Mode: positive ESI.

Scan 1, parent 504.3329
100.039 0.08 C4H6NO2+, 101.065 0.04, 131.085 0.06 C10H11+, 133.101 0.09 C10H13+, 159.119 0.10, 161.090 0.04, 161.133 0.28 C12H17+, 167.081 0.05, 170.080 0.06, 179.072 0.06 C13H9N+•, 179.108 0.04, 184.101 0.06, 192.096 0.04, 193.087 0.06, 207.138 0.06 C13H19O2+, 210.106 0.05, 255.209 0.07, 262.160 0.04 C19H20N+, 267.156 0.12, 273.224 0.27, 273.263 0.04, 274.225 0.16, 293.191 0.04, 303.179 0.05 C15H27O6+, 357.271 0.06, 415.283 0.10 C26H39O4+, 426.292 0.07, 444.310 0.60 C27H42NO4+, 445.310 0.13, 472.463 0.05, 485.318 0.05, 486.329 0.04, 488.342 0.05, 501.296 0.06, 502.289 0.09, 504.333 1.00 precursor
Assignment: Ion formula C29H46NO6+; adduct and structure open. Confidence 0.90. RT 4.1 min.

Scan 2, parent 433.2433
97.102 0.03, 107.087 0.02, 121.101 0.02, 125.096 0.29 C8H13O+, 126.095 0.04, 135.083 0.05, 153.058 0.03, 166.080 0.03, 171.103 0.15, 172.104 0.03, 176.115 0.03, 189.112 0.29 C9H17O4+, 194.099 0.03, 197.114 0.03, 204.052 0.03, 213.112 0.03, 216.238 0.03, 223.168 0.03, 227.128 0.44 C12H19O4+, 228.130 0.06, 237.125 0.03, 243.125 0.03, 245.139 1.00 C12H21O5+, 246.141 0.11, 259.148 0.03, 349.132 0.03, 395.193 0.03, 397.221 0.14 C21H33O7+, 398.230 0.07, 413.289 0.03, 415.234 0.49 C21H35O8+, 415.292 0.04, 416.231 0.10, 417.224 0.02, 431.201 0.03, 431.234 0.03
Assignment: Ion formula probably C21H37O9+. RT 4.2 min.

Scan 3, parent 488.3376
119.087 0.01, 121.064 0.02 C8H9O+, 126.088 0.02, 129.072 0.01, 130.088 0.01, 133.102 0.01, 135.082 0.01, 147.079 0.01, 149.095 0.01, 159.119 0.02, 161.094 0.01, 161.132 0.05 C12H17+, 165.089 0.01, 182.121 0.01, 197.083 0.03, 253.193 0.02, 261.113 0.01, 271.208 0.17, 272.209 0.03, 273.209 0.01, 281.183 0.01, 362.164 0.05, 363.162 0.01, 381.281 0.09, 382.284 0.01, 399.296 0.01, 410.305 0.13 C27H40NO2+, 411.310 0.06, 412.309 0.01, 428.317 0.39 C27H42NO3+, 429.320 0.11, 430.315 0.03, 470.326 0.07 C29H44NO4+, 471.333 0.02, 472.338 0.01, 488.337 1.00 precursor
Assignment: Ion C29H46NO5+, likely [M+H]+ of C29H45NO5; structure open. Class: Steroids and steroid derivatives. Confidence 0.94. RT 4.2 min.

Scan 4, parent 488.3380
119.085 0.02, 121.063 0.07, 126.090 0.03, 135.118 0.02, 145.104 0.02, 146.095 0.02, 149.127 0.03, 159.117 0.04 C12H15+, 161.098 0.06, 161.133 0.15 C12H17+, 162.135 0.04, 165.049 0.02, 165.091 0.06 C10H13O2+, 179.107 0.03 C11H15O2+, 227.127 0.05 C12H19O4+, 245.139 0.03 C12H21O5+, 261.041 0.06, 262.049 0.03, 271.205 0.28 C19H27O+, 272.203 0.04, 317.064 0.03, 362.160 0.04, 381.277 0.16, 382.278 0.04, 383.297 0.03, 410.306 0.15 C27H40NO2+, 411.315 0.06, 428.316 0.62 C27H42NO3+, 429.323 0.19 C27H43NO3+•, 469.151 0.02, 470.328 0.11 C29H44NO4+, 471.256 0.02, 471.338 0.03, 472.344 0.02, 486.237 0.02, 488.338 1.00 precursor
Assignment: Ion C29H46NO5+, likely [M+H]+ of C29H45NO5; structure open. Class: Steroids and steroid derivatives. Confidence 0.93. RT 4.2 min.

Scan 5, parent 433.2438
83.086 0.03, 97.101 0.08 C7H13+, 107.085 0.03, 125.096 0.26 C8H13O+, 126.098 0.03, 135.079 0.04, 143.104 0.02, 153.093 0.03, 171.101 0.13 C9H15O3+, 172.110 0.02, 189.112 0.32 C9H17O4+, 190.117 0.02, 227.092 0.03, 227.128 1.00 C12H19O4+, 228.132 0.11, 245.138 0.66 C12H21O5+, 246.143 0.08, 397.225 0.27, 398.220 0.06, 399.239 0.02, 414.341 0.04, 415.233 0.84 C21H35O8+, 416.237 0.15, 431.247 0.02
Assignment: Ion formula probably C21H37O9+. RT 4.2 min.

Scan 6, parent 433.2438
83.086 0.05 C6H11+, 97.102 0.08 C7H13+, 107.085 0.06 C8H11+, 125.096 0.17 C8H13O+, 133.090 0.02, 143.106 0.05 C8H15O2+, 153.091 0.03, 171.101 0.22 C9H15O3+, 189.113 0.27 C9H17O4+, 227.128 1.00 C12H19O4+, 228.133 0.06, 241.151 0.02, 245.139 0.56 C12H21O5+, 246.131 0.04, 273.222 0.02, 285.171 0.02, 287.143 0.03, 397.224 0.25, 398.234 0.05, 413.323 0.03, 414.341 0.06, 415.175 0.02, 415.234 0.92 C21H35O8+, 415.348 0.02, 416.234 0.16, 417.234 0.04, 431.208 0.02
Assignment: Ion formula probably C21H37O9+. RT 4.2 min.

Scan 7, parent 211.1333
79.055 0.05 C6H7+, 81.068 0.07, 82.991 0.07, 83.047 0.07, 95.049 0.07 C6H7O+, 95.084 0.11, 97.026 0.05, 102.970 0.06, 105.033 0.22 C7H5O+, 109.100 0.04 C8H13+, 111.043 0.07, 111.080 0.06 C7H11O+, 135.114 0.05, 147.114 0.07, 149.060 1.00 C9H9O2+, 149.109 0.06, 165.092 0.04 C10H13O2+, 165.128 0.11 C11H17O+, 176.069 0.07, 179.006 0.06, 188.087 0.06, 193.120 0.14, 195.127 0.06
Assignment: Ion formula C12H19O3+; adduct and structure open. Confidence 0.99. RT 4.3 min.

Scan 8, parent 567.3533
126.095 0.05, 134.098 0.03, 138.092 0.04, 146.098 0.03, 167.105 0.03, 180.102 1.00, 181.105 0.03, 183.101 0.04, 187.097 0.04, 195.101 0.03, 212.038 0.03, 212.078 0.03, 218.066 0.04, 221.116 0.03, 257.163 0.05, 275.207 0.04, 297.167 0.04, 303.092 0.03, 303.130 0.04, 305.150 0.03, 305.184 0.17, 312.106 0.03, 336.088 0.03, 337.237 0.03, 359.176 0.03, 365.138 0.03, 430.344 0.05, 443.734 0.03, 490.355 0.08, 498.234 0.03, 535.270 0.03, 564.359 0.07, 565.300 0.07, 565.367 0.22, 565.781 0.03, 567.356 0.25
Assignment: Unassigned. RT 4.4 min.

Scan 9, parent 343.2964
105.033 0.02, 163.075 0.08 C10H11O2+, 240.233 1.00 C15H30NO+, 241.236 0.15, 343.296 0.12 precursor
Assignment: Ion formula C19H39N2O3+; adduct and structure open. Class: Carboxylic acids and derivatives. Confidence 1.00. RT 4.5 min.

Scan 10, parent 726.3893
150.091 0.08 C9H12NO+, 159.080 0.09, 180.103 0.08, 211.119 0.10 C9H15N4O2+, 237.108 0.13 C17H14F+, 256.139 0.08, 257.175 0.11, 283.146 0.14, 285.159 0.10, 309.121 0.20, 312.686 0.08, 325.134 0.08, 342.157 0.09, 343.166 0.32, 344.171 0.37, 345.171 0.13, 379.172 0.11, 389.198 0.14, 398.179 0.08, 416.193 0.42, 417.196 0.15, 468.252 0.16, 469.262 0.16, 476.225 0.08, 541.280 0.18, 542.276 0.19, 583.270 0.09 C30H39FN5O4P+•, 600.292 0.15, 601.295 0.31, 602.302 0.15, 666.375 0.21, 706.445 0.09, 708.383 0.17 C37H52FN7O4P+, 712.295 0.09, 723.446 0.10, 726.387 1.00 precursor
Assignment: Formula only (level 4): C37H53FN7O5P, [M+H]+. RT 4.5 min.

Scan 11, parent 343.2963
163.075 0.08 C10H11O2+, 183.175 0.03, 240.232 1.00 C15H30NO+, 241.236 0.17, 343.296 0.11 precursor
Assignment: Ion formula C19H39N2O3+; adduct and structure open. Class: Carboxylic acids and derivatives. Confidence 1.00. RT 4.5 min.

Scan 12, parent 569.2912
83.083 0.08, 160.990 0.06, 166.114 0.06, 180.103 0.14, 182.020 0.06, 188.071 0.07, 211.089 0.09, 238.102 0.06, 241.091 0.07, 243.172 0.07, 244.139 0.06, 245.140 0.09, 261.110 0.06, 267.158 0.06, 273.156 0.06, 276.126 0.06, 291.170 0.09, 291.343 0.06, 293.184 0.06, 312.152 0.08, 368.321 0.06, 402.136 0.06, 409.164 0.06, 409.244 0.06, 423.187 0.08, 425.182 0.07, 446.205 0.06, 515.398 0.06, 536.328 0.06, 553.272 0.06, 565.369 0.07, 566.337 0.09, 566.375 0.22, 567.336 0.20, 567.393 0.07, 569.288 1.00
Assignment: Unassigned. RT 4.6 min.

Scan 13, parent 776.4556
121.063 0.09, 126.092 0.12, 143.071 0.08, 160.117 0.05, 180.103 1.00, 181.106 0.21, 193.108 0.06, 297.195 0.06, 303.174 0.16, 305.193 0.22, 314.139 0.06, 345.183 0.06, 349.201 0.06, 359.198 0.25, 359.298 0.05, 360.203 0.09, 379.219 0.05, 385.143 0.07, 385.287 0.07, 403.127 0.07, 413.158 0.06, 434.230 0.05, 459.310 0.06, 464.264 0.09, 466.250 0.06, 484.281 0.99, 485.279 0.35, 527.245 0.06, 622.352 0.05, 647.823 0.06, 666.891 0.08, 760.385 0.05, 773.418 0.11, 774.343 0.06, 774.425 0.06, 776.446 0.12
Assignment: Unassigned. RT 4.7 min.

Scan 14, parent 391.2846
109.102 0.04 C8H13+, 121.100 0.05, 133.101 0.06 C10H13+, 145.100 0.04, 147.117 0.12 C11H15+, 159.116 0.08 C12H15+, 161.133 0.12 C12H17+, 163.149 0.04, 171.117 0.03 C13H15+, 173.133 0.05 C13H17+, 175.148 0.03 C13H19+, 187.147 0.04, 189.164 0.05 C14H21+, 193.122 0.03, 199.149 0.08 C15H19+, 201.161 0.05, 211.147 0.06, 213.161 0.09, 215.182 0.15, 219.138 0.04, 225.163 0.03, 227.182 0.06, 245.155 0.04 C16H21O2+, 259.168 0.04 C17H23O2+, 309.258 0.16 C23H33+, 310.262 0.05, 327.267 0.37 C23H35O+, 328.271 0.09, 337.252 0.17 C24H33O+, 355.184 0.04, 355.264 0.60 C24H35O2+, 356.270 0.12, 373.274 1.00 C24H37O3+, 374.279 0.17, 389.193 0.06, 391.286 0.35 precursor
Assignment: Formula C24H38O4, ion [M+H]+. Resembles 12-Ketolithocholic acid (CC(CCC(=O)O)C1CCC2C3CCC4CC(O)CCC4(C)C3CC(=O)C12C) but not peak for peak; possibly an isomer. Class: Steroids and steroid derivatives. RT 4.8 min.

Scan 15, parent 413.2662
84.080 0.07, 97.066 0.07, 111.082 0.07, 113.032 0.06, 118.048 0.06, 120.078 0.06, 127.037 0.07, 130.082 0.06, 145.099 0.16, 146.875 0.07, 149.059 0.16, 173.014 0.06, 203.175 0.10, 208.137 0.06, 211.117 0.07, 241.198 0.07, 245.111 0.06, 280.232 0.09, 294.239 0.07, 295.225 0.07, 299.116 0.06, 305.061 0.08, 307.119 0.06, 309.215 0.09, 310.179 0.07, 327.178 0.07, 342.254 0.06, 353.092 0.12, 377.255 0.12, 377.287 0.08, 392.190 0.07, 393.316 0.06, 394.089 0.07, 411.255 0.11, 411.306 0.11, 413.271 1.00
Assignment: No annotation. RT 4.8 min.

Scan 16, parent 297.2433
81.070 0.14 C6H9+, 83.083 0.11, 93.069 0.09, 95.085 0.17 C7H11+, 109.100 0.14, 111.078 0.05, 113.096 0.07 C7H13O+, 121.102 0.30 C9H13+, 125.059 0.04, 127.111 0.22 C8H15O+, 133.065 0.41 C9H9O+, 135.078 0.04, 135.119 0.18, 136.115 0.05, 137.131 0.04 C10H17+, 139.075 0.08 C8H11O2+, 149.132 0.27 C11H17+, 151.151 0.08, 153.096 0.08, 157.089 0.05, 163.113 0.09 C11H15O+, 163.147 0.10 C12H19+, 175.097 0.09, 175.150 0.09, 177.162 0.05, 187.154 0.06, 233.227 0.31, 234.234 0.04, 243.218 0.12, 251.234 0.06, 261.221 0.32 C18H29O+, 262.221 0.05, 279.232 1.00 C18H31O2+, 280.236 0.24, 295.213 0.05, 297.242 0.09 precursor
Assignment: Ion formula C18H33O3+; adduct and structure open. Confidence 1.00. RT 4.8 min.

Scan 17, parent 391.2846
95.084 0.02, 109.100 0.03, 121.101 0.05, 131.086 0.02, 133.101 0.03, 135.117 0.02, 145.101 0.15 C11H13+, 146.104 0.03, 147.116 0.04, 149.135 0.06, 159.116 0.05, 161.132 0.05 C12H17+, 163.149 0.03 C12H19+, 173.134 0.03, 185.133 0.04, 187.147 0.02, 199.148 0.10 C15H19+, 201.167 0.06, 213.163 0.04 C16H21+, 215.179 0.08 C16H23+, 227.143 0.03, 227.180 0.03 C17H23+, 245.153 0.04 C16H21O2+, 259.170 0.03 C17H23O2+, 309.258 0.62 C23H33+, 310.261 0.16, 319.245 0.02, 327.270 0.04, 337.253 0.24 C24H33O+, 338.258 0.06, 355.263 0.90 C24H35O2+, 356.267 0.21, 373.274 1.00 C24H37O3+, 374.277 0.22, 375.285 0.03, 391.285 0.27 precursor
Assignment: [M+H]+ of 12-Ketolithocholic acid (C24H38O4); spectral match. CC(CCC(=O)O)C1CCC2C3CCC4CC(O)CCC4(C)C3CC(=O)C12C. Belongs to Steroids and steroid derivatives. RT 4.9 min.

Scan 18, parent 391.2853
119.085 0.04, 121.101 0.03, 131.085 0.03, 133.102 0.04, 135.117 0.03, 145.101 0.19 C11H13+, 147.115 0.05, 149.132 0.07 C11H17+, 157.101 0.03, 159.118 0.06, 161.132 0.04 C12H17+, 163.146 0.03, 171.117 0.03, 173.133 0.03, 185.132 0.03, 199.150 0.10, 201.165 0.07, 213.165 0.05, 215.179 0.10 C16H23+, 227.179 0.05 C17H23+, 239.180 0.03, 245.154 0.05 C16H21O2+, 259.169 0.03 C17H23O2+, 309.259 0.66 C23H33+, 310.260 0.14, 319.242 0.04 C24H31+, 327.268 0.05 C23H35O+, 337.253 0.23 C24H33O+, 338.257 0.05, 355.264 0.92 C24H35O2+, 356.267 0.22, 357.271 0.03, 373.275 1.00 C24H37O3+, 374.278 0.25, 375.279 0.03, 391.286 0.29 precursor
Assignment: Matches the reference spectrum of 12-Ketolithocholic acid. Formula C24H38O4, ion [M+H]+, structure CC(CCC(=O)O)C1CCC2C3CCC4CC(O)CCC4(C)C3CC(=O)C12C. Class: Steroids and steroid derivatives. RT 4.9 min.

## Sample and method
Source: Homo sapiens
Mass spectrometer: maXis
Preparation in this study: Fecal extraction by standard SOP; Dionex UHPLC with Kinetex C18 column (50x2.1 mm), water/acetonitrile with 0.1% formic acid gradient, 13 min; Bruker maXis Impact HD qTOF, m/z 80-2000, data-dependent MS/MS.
Material: feces
Study: Danone fermentation study
Accession: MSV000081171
